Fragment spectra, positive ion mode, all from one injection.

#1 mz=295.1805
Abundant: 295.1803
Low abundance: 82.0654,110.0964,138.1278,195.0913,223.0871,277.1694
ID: Composition C19H23N2O+; not identified further. Possibly formed in the source. Estimated probability 1.00.
Fragment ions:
  82.0654 C5H8N+
  110.0964 C7H12N+ loss of C12H11NO
  138.1278 C9H16N+ loss of C10H7NO
  195.0913 C13H11N2+ loss of C6H12O
  223.0871 C14H11N2O+ loss of C5H12
  277.1694 C19H21N2+ loss of H2O
  295.1803 C19H23N2O+ precursor

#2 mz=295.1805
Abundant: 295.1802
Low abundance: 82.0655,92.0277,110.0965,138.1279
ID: Composition C19H23N2O+; not identified further. Possibly formed in the source. Estimated probability 1.00.
Fragment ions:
  82.0655 C5H8N+
  110.0965 C7H12N+ loss of C12H11NO
  138.1279 C9H16N+ loss of C10H7NO
  295.1802 C19H23N2O+ precursor

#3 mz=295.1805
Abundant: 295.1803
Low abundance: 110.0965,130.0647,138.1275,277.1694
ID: Composition C19H23N2O+; not identified further. Possibly formed in the source. Estimated probability 1.00.
Fragment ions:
  110.0965 C7H12N+ loss of C12H11NO
  130.0647 C9H8N+ loss of C10H15NO
  138.1275 C9H16N+ loss of C10H7NO
  277.1694 C19H21N2+ loss of H2O
  295.1803 C19H23N2O+ precursor

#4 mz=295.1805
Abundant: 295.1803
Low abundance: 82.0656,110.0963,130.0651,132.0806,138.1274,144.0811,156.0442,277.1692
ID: Composition C19H23N2O+; not identified further. Possibly formed in the source. Estimated probability 1.00.
Fragment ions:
  82.0656 C5H8N+
  110.0963 C7H12N+ loss of C12H11NO
  130.0651 C9H8N+ loss of C10H15NO
  132.0806 C9H10N+ loss of C10H13NO
  138.1274 C9H16N+ loss of C10H7NO
  144.0811 C10H10N+ loss of C9H13NO
  156.0442 C10H6NO+ loss of C9H17N
  277.1692 C19H21N2+ loss of H2O
  295.1803 C19H23N2O+ precursor

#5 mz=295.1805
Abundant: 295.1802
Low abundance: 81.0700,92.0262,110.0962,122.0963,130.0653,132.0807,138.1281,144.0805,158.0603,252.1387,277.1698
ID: Composition C19H23N2O+; not identified further. Possibly formed in the source. Estimated probability 1.00.
Fragment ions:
  81.0700 C6H9+
  92.0262 C6H4O+•
  110.0962 C7H12N+ loss of C12H11NO
  122.0963 C8H12N+ loss of C11H11NO
  130.0653 C9H8N+ loss of C10H15NO
  132.0807 C9H10N+ loss of C10H13NO
  138.1281 C9H16N+ loss of C10H7NO
  144.0805 C10H10N+ loss of C9H13NO
  158.0603 C10H8NO+ loss of C9H15N
  252.1387 C17H18NO+ loss of C2H5N
  277.1698 C19H21N2+ loss of H2O
  295.1802 C19H23N2O+ precursor

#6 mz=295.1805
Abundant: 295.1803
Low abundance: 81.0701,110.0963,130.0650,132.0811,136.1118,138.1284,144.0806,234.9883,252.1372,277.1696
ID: Composition C19H23N2O+; not identified further. Possibly formed in the source. Estimated probability 1.00.
Fragment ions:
  81.0701 C6H9+
  110.0963 C7H12N+ loss of C12H11NO
  130.0650 C9H8N+ loss of C10H15NO
  132.0811 C9H10N+ loss of C10H13NO
  136.1118 C9H14N+ loss of C10H9NO
  138.1284 C9H16N+ loss of C10H7NO
  144.0806 C10H10N+ loss of C9H13NO
  277.1696 C19H21N2+ loss of H2O
  295.1803 C19H23N2O+ precursor

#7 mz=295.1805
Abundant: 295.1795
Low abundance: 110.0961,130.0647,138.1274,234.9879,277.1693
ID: Composition C19H23N2O+; not identified further. Possibly formed in the source. Estimated probability 1.00.
Fragment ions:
  110.0961 C7H12N+ loss of C12H11NO
  130.0647 C9H8N+ loss of C10H15NO
  138.1274 C9H16N+ loss of C10H7NO
  277.1693 C19H21N2+ loss of H2O
  295.1795 C19H23N2O+ precursor

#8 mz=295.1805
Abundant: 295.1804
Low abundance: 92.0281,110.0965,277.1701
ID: Composition C19H23N2O+; not identified further. Possibly formed in the source. Estimated probability 1.00.
Fragment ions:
  110.0965 C7H12N+ loss of C12H11NO
  277.1701 C19H21N2+ loss of H2O
  295.1804 C19H23N2O+ precursor

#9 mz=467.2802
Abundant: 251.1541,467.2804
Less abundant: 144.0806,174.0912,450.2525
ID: Ion C30H35N4O+, likely [M+H]+ of C30H34N4O; structure open. Estimated probability 0.97.
Possible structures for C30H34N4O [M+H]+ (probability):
  0.12 C=CC1CN2CCc3c([nH]c4ccccc34)C2CC1CC1NCCc2c1[nH]c1ccc(OC)cc21 (in silico)
  0.06 C=CC1CN2CCc3c([nH]c4ccc(OC)cc34)C2CC1CC1NCCc2c1[nH]c1ccccc21
  0.82 something else
Fragment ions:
  144.0806 C10H10N+
  174.0912 C11H12NO+
  251.1541 C17H19N2+
  467.2804 C30H35N4O+ precursor

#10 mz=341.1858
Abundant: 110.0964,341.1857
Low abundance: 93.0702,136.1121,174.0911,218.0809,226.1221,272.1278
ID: Composition C20H25N2O3+; not identified further. Estimated probability 1.00.
Fragment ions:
  110.0964 C7H12N+
  218.0809 C12H12NO3+ loss of C8H13N
  272.1278 C16H18NO3+ loss of C4H7N
  341.1857 C20H25N2O3+ precursor

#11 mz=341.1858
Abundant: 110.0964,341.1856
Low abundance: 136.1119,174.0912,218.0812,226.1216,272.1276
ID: Composition C20H25N2O3+; not identified further. Likely class: Indoles and derivatives. Estimated probability 1.00.
Fragment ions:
  110.0964 C7H12N+
  218.0812 C12H12NO3+ loss of C8H13N
  272.1276 C16H18NO3+ loss of C4H7N
  341.1856 C20H25N2O3+ precursor

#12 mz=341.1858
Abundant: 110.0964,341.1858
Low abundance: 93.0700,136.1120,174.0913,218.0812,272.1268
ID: Composition C20H25N2O3+; not identified further. Estimated probability 1.00.
Fragment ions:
  110.0964 C7H12N+
  174.0913 C11H12NO+ loss of C9H13NO2
  218.0812 C12H12NO3+ loss of C8H13N
  341.1858 C20H25N2O3+ precursor

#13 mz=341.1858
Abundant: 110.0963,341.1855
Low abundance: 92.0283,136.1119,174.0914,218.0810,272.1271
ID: Composition C20H25N2O3+; not identified further. Likely class: Indoles and derivatives. Estimated probability 1.00.
Fragment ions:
  110.0963 C7H12N+
  136.1119 C9H14N+
  174.0914 C11H12NO+ loss of C9H13NO2
  218.0810 C12H12NO3+ loss of C8H13N
  341.1855 C20H25N2O3+ precursor

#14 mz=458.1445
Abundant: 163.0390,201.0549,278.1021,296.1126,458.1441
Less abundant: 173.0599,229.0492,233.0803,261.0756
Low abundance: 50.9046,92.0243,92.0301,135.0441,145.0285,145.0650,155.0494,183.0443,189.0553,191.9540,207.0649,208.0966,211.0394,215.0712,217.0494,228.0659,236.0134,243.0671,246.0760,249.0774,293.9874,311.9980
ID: Ion C23H24NO9+, likely [M+H]+ of C23H23NO9; structure open. Estimated probability 0.95.
Fragment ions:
  135.0441 C8H7O2+
  145.0285 C9H5O2+
  145.0650 C10H9O+
  155.0494 C11H7O+
  163.0390 C9H7O3+
  173.0599 C11H9O2+
  183.0443 C12H7O2+
  189.0553 C11H9O3+
  201.0549 C12H9O3+
  207.0649 C11H11O4+
  208.0966 C11H14NO3+
  211.0394 C13H7O3+
  215.0712 C13H11O3+
  217.0494 C12H9O4+
  228.0659 C13H10NO3+
  229.0492 C13H9O4+
  233.0803 C13H13O4+
  246.0760 C13H12NO4+
  261.0756 C14H13O5+ loss of C9H11NO4
  278.1021 C14H16NO5+ loss of C9H8O4
  296.1126 C14H18NO6+ loss of C9H6O3
  458.1441 C23H24NO9+ precursor

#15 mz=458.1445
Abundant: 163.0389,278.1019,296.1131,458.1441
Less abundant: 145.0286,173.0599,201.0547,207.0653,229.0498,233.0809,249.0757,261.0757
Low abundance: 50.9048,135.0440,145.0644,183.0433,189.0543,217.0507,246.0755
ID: Composition C23H24NO9+; not identified further. Estimated probability 0.98.
Fragment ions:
  135.0440 C8H7O2+
  145.0286 C9H5O2+
  145.0644 C10H9O+
  163.0389 C9H7O3+
  173.0599 C11H9O2+
  183.0433 C12H7O2+
  189.0543 C11H9O3+
  201.0547 C12H9O3+
  207.0653 C11H11O4+
  229.0498 C13H9O4+
  233.0809 C13H13O4+
  246.0755 C13H12NO4+
  249.0757 C13H13O5+
  261.0757 C14H13O5+ loss of C9H11NO4
  278.1019 C14H16NO5+ loss of C9H8O4
  296.1131 C14H18NO6+ loss of C9H6O3
  458.1441 C23H24NO9+ precursor

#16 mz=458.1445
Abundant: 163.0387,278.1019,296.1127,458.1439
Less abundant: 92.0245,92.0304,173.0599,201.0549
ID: Ion C23H24NO9+, likely [M+H]+ of C23H23NO9; structure open. Estimated probability 0.92.
Fragment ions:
  163.0387 C9H7O3+
  173.0599 C11H9O2+
  201.0549 C12H9O3+
  278.1019 C14H16NO5+ loss of C9H8O4
  296.1127 C14H18NO6+ loss of C9H6O3
  458.1439 C23H24NO9+ precursor

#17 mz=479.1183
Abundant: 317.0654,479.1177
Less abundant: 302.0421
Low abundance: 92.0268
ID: Composition C22H23O12+; not identified further. Estimated probability 1.00.
Fragment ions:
  302.0421 C15H10O7+•
  317.0654 C16H13O7+ loss of C6H10O5
  479.1177 C22H23O12+ precursor

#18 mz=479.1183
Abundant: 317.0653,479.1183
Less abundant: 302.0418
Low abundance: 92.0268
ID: Composition C22H23O12+; not identified further. Estimated probability 1.00.
Fragment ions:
  302.0418 C15H10O7+•
  317.0653 C16H13O7+ loss of C6H10O5
  479.1183 C22H23O12+ precursor
